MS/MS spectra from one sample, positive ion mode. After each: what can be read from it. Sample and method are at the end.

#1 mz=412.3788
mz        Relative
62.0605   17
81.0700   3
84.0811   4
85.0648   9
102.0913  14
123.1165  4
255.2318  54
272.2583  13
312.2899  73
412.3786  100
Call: C25H50NO3+; most likely C25H49NO3 as [M+H]+. No structure assigned. Likely class: Fatty Acyls. tR 392 s.
Structure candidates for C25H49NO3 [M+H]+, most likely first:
CCCCCCCCCCCCCC(=O)OCCN1C(C)(C)CC(O)CC1(C)C (in silico) (0.18)
something else (0.82)

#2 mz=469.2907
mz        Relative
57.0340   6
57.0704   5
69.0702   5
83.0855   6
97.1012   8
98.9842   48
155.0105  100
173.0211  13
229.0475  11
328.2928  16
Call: Peaks explained: 173.0211 C3H10O6P+, 155.0105 C3H8O5P+, 98.9842 H4O4P+. [M+H]+ of LPG O-16:1, C22H45O8P. tR 390 s.

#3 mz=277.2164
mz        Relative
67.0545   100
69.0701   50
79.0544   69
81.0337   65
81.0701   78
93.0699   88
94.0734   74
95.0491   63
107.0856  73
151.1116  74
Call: Fragments: 93.0699 C7H9+, 67.0545 C5H7+. Composition C18H29O2+; not identified further. tR 396 s.

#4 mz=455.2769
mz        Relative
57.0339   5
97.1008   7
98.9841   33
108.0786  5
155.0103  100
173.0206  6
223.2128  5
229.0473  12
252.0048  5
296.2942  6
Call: C21H44O8P+; most likely C21H43O8P as [M+H]+. No structure assigned. Likely class: Glycerophospholipids. tR 388 s.

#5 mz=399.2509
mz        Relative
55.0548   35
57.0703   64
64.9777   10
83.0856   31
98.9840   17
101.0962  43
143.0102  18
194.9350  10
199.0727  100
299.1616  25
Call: Composition C18H40O7P+; not identified further. Likely class: Organic phosphoric acids and derivatives. tR 395 s.

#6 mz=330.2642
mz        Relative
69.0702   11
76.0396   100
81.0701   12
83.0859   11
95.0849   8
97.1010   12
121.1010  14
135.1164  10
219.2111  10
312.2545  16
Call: Fragment formulas: 312.2545 C18H34NO3+, 121.1010 C9H13+, 97.1010 C7H13+, 76.0396 C2H6NO2+. Tentative: 3-hydroxyhexadecanoyl glycine (C18H35NO4, [M+H]+), CCCCCCCCCCCCCC(O)CC(=O)NCC(=O)O, or a close isomer. The spectrum does not place double bonds or branches. Compound class: Organic acids and derivatives > Carboxylic acids and derivatives. tR 393 s.

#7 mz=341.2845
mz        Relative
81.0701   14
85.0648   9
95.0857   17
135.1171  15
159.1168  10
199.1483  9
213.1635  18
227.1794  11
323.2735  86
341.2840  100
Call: Composition C24H37O+; not identified further. Likely class: Steroids and steroid derivatives. tR 406 s.
Structure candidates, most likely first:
CC(CCC=O)C1CCC2C3CCC4CC(O)CCC4(C)C3=CCC12C as [M+H-H2O]+ (0.04)
CC(=O)CCCC1CCC2C3CC=C4CC(O)CCC4(C)C3CCC12C as [M+H-H2O]+ (0.03)
Lithocholic acid, CC(CCC(=O)O)C1CCC2C3CCC4CC(O)CCC4(C)C3CCC12C as [M+H-2H2O]+ (0.03)
something else (0.90)

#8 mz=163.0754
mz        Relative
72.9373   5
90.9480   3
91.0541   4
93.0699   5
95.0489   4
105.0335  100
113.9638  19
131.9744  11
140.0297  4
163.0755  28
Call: Composition C10H11O2+; not identified further. tR 395 s.
Structure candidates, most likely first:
Benzoylacetone, CC(=O)CC(=O)c1ccccc1 as [M+H]+ (0.30)
Allyl benzoate, C=CCOC(=O)c1ccccc1 as [M+H]+ (0.06)
2-hydroxypropyl benzoate, CC(O)COC(=O)c1ccccc1 as [M+H-H2O]+ (0.05)
3-hydroxypropyl benzoate, O=C(OCCCO)c1ccccc1 as [M+H-H2O]+ (0.03)
something else (0.56)

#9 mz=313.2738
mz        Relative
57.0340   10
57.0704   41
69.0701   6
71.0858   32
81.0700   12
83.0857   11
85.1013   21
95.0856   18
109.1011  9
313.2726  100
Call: Composition C19H37O3+; not identified further. Likely class: Glycerolipids. tR 381 s.

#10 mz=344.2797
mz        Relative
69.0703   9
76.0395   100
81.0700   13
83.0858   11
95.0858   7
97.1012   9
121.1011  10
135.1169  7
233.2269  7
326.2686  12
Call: Composition C19H38NO4+; not identified further. Likely class: Carboxylic acids and derivatives. tR 408 s.

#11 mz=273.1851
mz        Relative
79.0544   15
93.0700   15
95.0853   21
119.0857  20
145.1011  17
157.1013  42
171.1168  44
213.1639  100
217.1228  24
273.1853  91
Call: Main product ions: 213.1639 C16H21+, 171.1168 C13H15+, 157.1013 C12H13+. Composition C18H25O2+; not identified further. tR 383 s.

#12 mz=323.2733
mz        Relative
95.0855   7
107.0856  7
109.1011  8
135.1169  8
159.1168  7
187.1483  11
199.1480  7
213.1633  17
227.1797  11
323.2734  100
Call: Composition C24H35+; not identified further. tR 407 s.

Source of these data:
Source given for the study: environmental samples
MS platform: Q Exactive
Method: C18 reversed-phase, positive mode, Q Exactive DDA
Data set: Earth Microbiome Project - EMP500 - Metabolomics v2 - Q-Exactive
